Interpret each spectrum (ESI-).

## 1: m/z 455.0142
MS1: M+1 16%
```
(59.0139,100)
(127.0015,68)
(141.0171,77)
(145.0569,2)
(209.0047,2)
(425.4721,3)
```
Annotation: Unassigned. tR 544 s. Energy setting: 77.

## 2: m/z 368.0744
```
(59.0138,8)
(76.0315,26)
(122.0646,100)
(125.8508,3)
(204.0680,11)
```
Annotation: Not annotated. tR 546 s. Energy setting: 77.

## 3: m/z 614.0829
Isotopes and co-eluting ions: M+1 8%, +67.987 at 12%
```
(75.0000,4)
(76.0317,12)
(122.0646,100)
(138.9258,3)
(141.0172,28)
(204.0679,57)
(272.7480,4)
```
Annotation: Unassigned. tR 549 s. Energy setting: 77.

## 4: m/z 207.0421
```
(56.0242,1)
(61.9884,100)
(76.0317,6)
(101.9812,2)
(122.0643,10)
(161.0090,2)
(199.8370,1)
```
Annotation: Unknown. tR 550 s. Energy setting: 77.

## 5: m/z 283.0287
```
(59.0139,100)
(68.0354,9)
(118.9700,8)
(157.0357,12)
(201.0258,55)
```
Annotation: Unassigned. tR 551 s. Energy setting: 77.

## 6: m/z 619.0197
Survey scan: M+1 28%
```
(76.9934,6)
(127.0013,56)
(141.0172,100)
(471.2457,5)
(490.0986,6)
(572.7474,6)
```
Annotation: No annotation. tR 552 s. Energy setting: 77.

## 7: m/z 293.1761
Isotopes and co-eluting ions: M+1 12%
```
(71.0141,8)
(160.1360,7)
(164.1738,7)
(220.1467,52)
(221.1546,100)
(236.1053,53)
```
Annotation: Precursor ion composition C17H25O4-; no structure assigned. tR 553 s. Energy setting: 77.
Peak assignments: 71.0141 C3H3O2-; 220.1467 C14H20O2-•; 221.1546 C14H21O2- loss of C3H4O2; 236.1053 C13H16O4-•

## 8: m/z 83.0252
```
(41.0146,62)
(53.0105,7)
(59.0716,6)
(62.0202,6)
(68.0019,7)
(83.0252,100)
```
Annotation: Ion C3H3N2O-, likely [M-H]- of C3H4N2O; structure open. tR 557 s. Energy setting: 77.
Structure candidates for C3H4N2O [M-H]-, most likely first: 18% N-cyanoacetamide, CC(=O)NC#N; 82% none of these
Peak assignments: 68.0019 C2N2O-•; 83.0252 precursor

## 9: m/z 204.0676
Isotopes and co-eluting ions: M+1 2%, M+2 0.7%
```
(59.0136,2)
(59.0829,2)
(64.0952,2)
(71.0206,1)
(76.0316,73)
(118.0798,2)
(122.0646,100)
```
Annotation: Unassigned. tR 557 s. Energy setting: 77.

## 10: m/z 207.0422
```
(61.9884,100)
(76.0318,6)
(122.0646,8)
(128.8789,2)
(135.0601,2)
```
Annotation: No confident match or formula. tR 557 s. Energy setting: 77.

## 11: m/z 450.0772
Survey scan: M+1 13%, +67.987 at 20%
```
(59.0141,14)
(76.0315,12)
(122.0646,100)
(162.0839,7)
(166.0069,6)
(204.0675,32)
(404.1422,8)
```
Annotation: No confident match or formula. tR 558 s. Energy setting: 77.

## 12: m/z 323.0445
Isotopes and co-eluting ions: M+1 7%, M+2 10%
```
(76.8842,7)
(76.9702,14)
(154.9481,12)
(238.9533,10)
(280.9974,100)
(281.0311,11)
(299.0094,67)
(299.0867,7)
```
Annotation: No confident match or formula. tR 558 s. Energy setting: 77.

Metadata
Sample origin: Escherichia coli
Instrument: Thermo Orbitrap Exploris 240
Preparation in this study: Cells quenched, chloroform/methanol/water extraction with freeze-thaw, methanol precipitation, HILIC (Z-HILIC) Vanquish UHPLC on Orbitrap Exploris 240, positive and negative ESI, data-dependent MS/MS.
Treatment: untreated growth control
Material: bacterial cell pellet
Time: 0 h
Strain: clinical isolate
Project: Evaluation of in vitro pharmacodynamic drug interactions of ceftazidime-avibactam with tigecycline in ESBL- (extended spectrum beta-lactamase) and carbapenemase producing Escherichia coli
